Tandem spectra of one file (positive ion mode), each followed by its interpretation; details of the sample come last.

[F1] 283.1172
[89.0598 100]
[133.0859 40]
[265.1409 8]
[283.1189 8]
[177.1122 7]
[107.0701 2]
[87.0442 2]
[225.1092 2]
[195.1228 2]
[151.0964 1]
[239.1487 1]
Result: Formula C14H18O6 ([M+H]+), rings plus double bonds: 6. No structure assigned. It comes off at 1.2 min.
Fragment ions: m/z 89.0598 C4H9O2+; m/z 133.0859 C6H13O3+; m/z 283.1189 precursor

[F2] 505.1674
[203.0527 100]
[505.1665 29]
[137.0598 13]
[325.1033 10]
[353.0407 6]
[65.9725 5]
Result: Composition C23H30NaO11+; not identified further. It comes off at 1.6 min.
Fragment ions: m/z 137.0598 C8H9O2+; m/z 203.0527 C6H12NaO6+; m/z 505.1665 precursor

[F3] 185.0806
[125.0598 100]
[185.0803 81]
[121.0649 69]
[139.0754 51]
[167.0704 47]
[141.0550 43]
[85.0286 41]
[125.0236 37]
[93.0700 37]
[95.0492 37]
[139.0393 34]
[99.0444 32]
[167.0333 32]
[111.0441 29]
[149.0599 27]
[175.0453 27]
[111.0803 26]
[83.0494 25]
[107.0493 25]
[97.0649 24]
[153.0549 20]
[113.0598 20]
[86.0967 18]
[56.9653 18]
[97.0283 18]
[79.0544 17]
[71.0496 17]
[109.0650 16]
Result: Formula C9H12O4 ([M+H]+), rings plus double bonds: 4. No structure assigned. It comes off at 0.5 min.
Fragment ions: m/z 71.0496 C4H7O+; m/z 79.0544 C6H7+; m/z 83.0494 C5H7O+; m/z 85.0286 C4H5O2+; m/z 93.0700 C7H9+ (C2H4O4 lost); m/z 95.0492 C6H7O+ (C3H6O3 lost); m/z 97.0283 C5H5O2+ (C4H8O2 lost); m/z 97.0649 C6H9O+ (C3H4O3 lost); m/z 99.0444 C5H7O2+ (C4H6O2 lost); m/z 107.0493 C7H7O+ (C2H6O3 lost); m/z 109.0650 C7H9O+ (C2H4O3 lost); m/z 111.0441 C6H7O2+ (C3H6O2 lost); m/z 111.0803 C7H11O+ (C2H2O3 lost); m/z 113.0598 C6H9O2+ (C3H4O2 lost); m/z 121.0649 C8H9O+ (CH2O2 + H2O lost); m/z 125.0236 C6H5O3+ (C3H8O lost); m/z 125.0598 C7H9O2+ (C2H4O2 lost); m/z 139.0393 C7H7O3+ (C2H6O lost); m/z 139.0754 C8H11O2+ (CH2O2 lost); m/z 141.0550 C7H9O3+ (C2H4O lost); m/z 149.0599 C9H9O2+ (2 H2O lost); m/z 153.0549 C8H9O3+ (CH4O lost); m/z 167.0704 C9H11O3+ (H2O lost); m/z 185.0803 precursor

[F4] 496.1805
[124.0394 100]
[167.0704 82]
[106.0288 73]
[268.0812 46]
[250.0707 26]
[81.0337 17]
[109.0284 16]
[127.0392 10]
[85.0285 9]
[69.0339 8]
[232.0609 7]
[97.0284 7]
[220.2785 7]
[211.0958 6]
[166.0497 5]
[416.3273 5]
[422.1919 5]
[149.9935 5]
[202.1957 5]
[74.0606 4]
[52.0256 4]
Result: Ion C23H30NO11+, likely [M+H]+ of C23H29NO11; structure open. It comes off at 2.2 min.
Fragment ions: m/z 69.0339 C4H5O+; m/z 74.0606 C3H8NO+; m/z 81.0337 C5H5O+; m/z 85.0285 C4H5O2+; m/z 97.0284 C5H5O2+; m/z 106.0288 C6H4NO+; m/z 109.0284 C6H5O2+; m/z 124.0394 C6H6NO2+; m/z 127.0392 C6H7O3+; m/z 166.0497 C8H8NO3+; m/z 167.0704 C9H11O3+; m/z 211.0958 C11H15O4+; m/z 232.0609 C12H10NO4+; m/z 250.0707 C12H12NO5+; m/z 268.0812 C12H14NO6+
Possible structures for C23H29NO11 [M+H]+ (probability): COc1cc(CC(O)CO)cc(OC)c1OC1OC(COC(=O)c2cccnc2)C(O)C(O)C1O (in silico), p=0.13; none of these, p=0.87

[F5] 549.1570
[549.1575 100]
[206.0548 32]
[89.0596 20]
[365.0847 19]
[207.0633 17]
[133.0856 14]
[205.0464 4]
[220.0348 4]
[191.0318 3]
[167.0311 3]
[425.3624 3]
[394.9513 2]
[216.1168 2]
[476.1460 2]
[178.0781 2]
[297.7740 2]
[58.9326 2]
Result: Ion C24H30NaO13+, likely [M+Na]+ of C24H30O13; structure open. It comes off at 2.6 min.
Fragment ions: m/z 89.0596 C4H9O2+; m/z 133.0856 C6H13O3+; m/z 167.0311 C6H8NaO4+; m/z 191.0318 C8H8NaO4+; m/z 205.0464 C9H10NaO4+; m/z 206.0548 C9H11NaO4+•; m/z 207.0633 C9H12NaO4+; m/z 220.0348 C9H9NaO5+•; m/z 365.0847 C15H18NaO9+; m/z 549.1575 precursor
Possible structures for C24H30O13 [M+Na]+ (probability): COc1cc(C(=O)OCC2OC(Oc3c(OC)cc(CO)cc3OC)C(O)C(O)C2O)cc(OC)c1O (in silico), p=0.20; none of these, p=0.80

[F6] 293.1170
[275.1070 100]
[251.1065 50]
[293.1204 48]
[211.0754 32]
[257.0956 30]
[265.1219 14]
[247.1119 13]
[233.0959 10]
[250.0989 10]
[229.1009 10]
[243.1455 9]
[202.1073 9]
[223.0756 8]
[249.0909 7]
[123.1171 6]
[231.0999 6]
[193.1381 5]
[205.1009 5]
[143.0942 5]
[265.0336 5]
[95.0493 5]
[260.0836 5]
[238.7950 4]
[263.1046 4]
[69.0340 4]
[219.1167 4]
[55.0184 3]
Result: Composition C19H17O3+; not identified further. It comes off at 2.1 min.
Fragment ions: m/z 95.0493 C6H7O+; m/z 205.1009 C16H13+ (C3H4O3 lost); m/z 211.0754 C14H11O2+ (C5H6O lost); m/z 223.0756 C15H11O2+ (C4H6O lost); m/z 229.1009 C18H13+ (CH2O2 + H2O lost); m/z 233.0959 C17H13O+ (C2H4O2 lost); m/z 247.1119 C18H15O+ (CH2O2 lost); m/z 249.0909 C17H13O2+ (C2H4O lost); m/z 251.1065 C17H15O2+ (C2H2O lost); m/z 257.0956 C19H13O+ (2 H2O lost); m/z 265.1219 C18H17O2+ (CO lost); m/z 275.1070 C19H15O2+ (H2O lost); m/z 293.1204 precursor

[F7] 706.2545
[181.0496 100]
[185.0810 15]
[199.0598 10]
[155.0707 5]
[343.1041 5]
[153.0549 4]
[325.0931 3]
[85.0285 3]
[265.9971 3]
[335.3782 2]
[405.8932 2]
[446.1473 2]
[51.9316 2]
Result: Ion C30H44NO18+, likely [M+NH4]+ of C30H40O18; structure open. Class: Tannins. It comes off at 2.7 min.
Fragment ions: m/z 155.0707 C8H11O3+; m/z 181.0496 C9H9O4+; m/z 185.0810 C9H13O4+; m/z 199.0598 C9H11O5+

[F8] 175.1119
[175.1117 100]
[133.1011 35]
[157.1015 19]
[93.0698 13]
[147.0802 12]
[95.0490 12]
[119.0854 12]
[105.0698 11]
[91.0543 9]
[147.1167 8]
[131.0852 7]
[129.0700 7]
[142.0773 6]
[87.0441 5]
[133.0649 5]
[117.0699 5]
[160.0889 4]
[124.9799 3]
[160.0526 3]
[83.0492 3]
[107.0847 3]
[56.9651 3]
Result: Composition C12H15O+; not identified further. It comes off at 2.0 min.
Fragment ions: m/z 83.0492 C5H7O+ (C7H8 lost); m/z 91.0543 C7H7+ (C5H8O lost); m/z 93.0698 C7H9+ (C5H6O lost); m/z 95.0490 C6H7O+ (C6H8 lost); m/z 105.0698 C8H9+ (C4H6O lost); m/z 107.0847 C8H11+ (C4H4O lost); m/z 117.0699 C9H9+ (C3H6O lost); m/z 119.0854 C9H11+ (C3H4O lost); m/z 129.0700 C10H9+ (C2H6O lost); m/z 131.0852 C10H11+ (C2H4O lost); m/z 133.0649 C9H9O+ (C3H6 lost); m/z 133.1011 C10H13+ (C2H2O lost); m/z 142.0773 C11H10+•; m/z 147.0802 C10H11O+ (C2H4 lost); m/z 147.1167 C11H15+ (CO lost); m/z 157.1015 C12H13+ (H2O lost); m/z 160.0889 C11H12O+•; m/z 175.1117 precursor

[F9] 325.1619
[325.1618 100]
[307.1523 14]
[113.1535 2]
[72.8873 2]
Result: Composition C15H26NaO6+; not identified further. It comes off at 1.6 min.
Fragment ions: m/z 307.1523 C15H24NaO5+ (H2O lost); m/z 325.1618 precursor

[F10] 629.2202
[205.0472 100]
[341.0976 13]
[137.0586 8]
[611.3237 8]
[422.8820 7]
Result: Composition C30H38NaO13+; not identified further. It comes off at 2.7 min.
Fragment ions: m/z 205.0472 C9H10NaO4+

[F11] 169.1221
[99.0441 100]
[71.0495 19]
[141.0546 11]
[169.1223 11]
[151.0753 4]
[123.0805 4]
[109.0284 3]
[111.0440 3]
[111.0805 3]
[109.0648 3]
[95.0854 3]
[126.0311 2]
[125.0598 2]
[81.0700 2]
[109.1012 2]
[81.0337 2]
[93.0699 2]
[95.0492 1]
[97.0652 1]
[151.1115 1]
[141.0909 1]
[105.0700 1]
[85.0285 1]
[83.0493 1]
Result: Composition C10H17O2+; not identified further. It comes off at 2.1 min.
Fragment ions: m/z 71.0495 C4H7O+ (C6H10O lost); m/z 99.0441 C5H7O2+ (C5H10 lost); m/z 169.1223 precursor

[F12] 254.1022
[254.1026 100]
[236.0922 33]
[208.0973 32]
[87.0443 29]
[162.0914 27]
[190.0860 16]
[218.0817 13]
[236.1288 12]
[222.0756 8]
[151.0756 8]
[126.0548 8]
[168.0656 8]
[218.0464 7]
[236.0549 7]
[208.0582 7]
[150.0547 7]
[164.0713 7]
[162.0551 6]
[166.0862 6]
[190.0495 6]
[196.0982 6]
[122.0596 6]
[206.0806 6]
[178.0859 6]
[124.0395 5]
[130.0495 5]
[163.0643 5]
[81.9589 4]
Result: Composition C12H16NO5+; not identified further. It comes off at 0.5 min.
Fragment ions: m/z 87.0443 C4H7O2+; m/z 122.0596 C7H8NO+; m/z 124.0395 C6H6NO2+; m/z 126.0548 C6H8NO2+; m/z 130.0495 C5H8NO3+; m/z 150.0547 C8H8NO2+; m/z 151.0756 C9H11O2+; m/z 162.0551 C9H8NO2+ (C3H8O3 lost); m/z 162.0914 C10H12NO+ (C2H4O4 lost); m/z 164.0713 C9H10NO2+ (C3H6O3 lost); m/z 166.0862 C9H12NO2+ (C3H4O3 lost); m/z 168.0656 C8H10NO3+ (C4H6O2 lost); m/z 178.0859 C10H12NO2+ (C2H4O3 lost); m/z 190.0495 C10H8NO3+ (C2H8O2 lost); m/z 190.0860 C11H12NO2+ (CH2O2 + H2O lost); m/z 206.0806 C11H12NO3+ (CH4O2 lost); m/z 208.0973 C11H14NO3+ (CH2O2 lost); m/z 218.0817 C12H12NO3+ (2 H2O lost); m/z 222.0756 C11H12NO4+ (CH4O lost); m/z 236.0922 C12H14NO4+ (H2O lost); m/z 254.1026 precursor
Possible structures for C12H15NO5 [M+H]+ (probability): O=C(O)CCCN1C(=O)C2C3CCC(O3)C2C1=O, p=0.11; none of these, p=0.89

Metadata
Source: Homo sapiens
Instrument: Q Exactive
Run details: material: nasal cavity swab; time: day 18; method: C18 reverse phase, positive ESI, Q Exactive; extract: ethanol-water (1:1); clinical group: Staphylococcus aureus device infection; treatment: bacteriophage therapy with antibiotics
Project: Bacteriophage
Keywords: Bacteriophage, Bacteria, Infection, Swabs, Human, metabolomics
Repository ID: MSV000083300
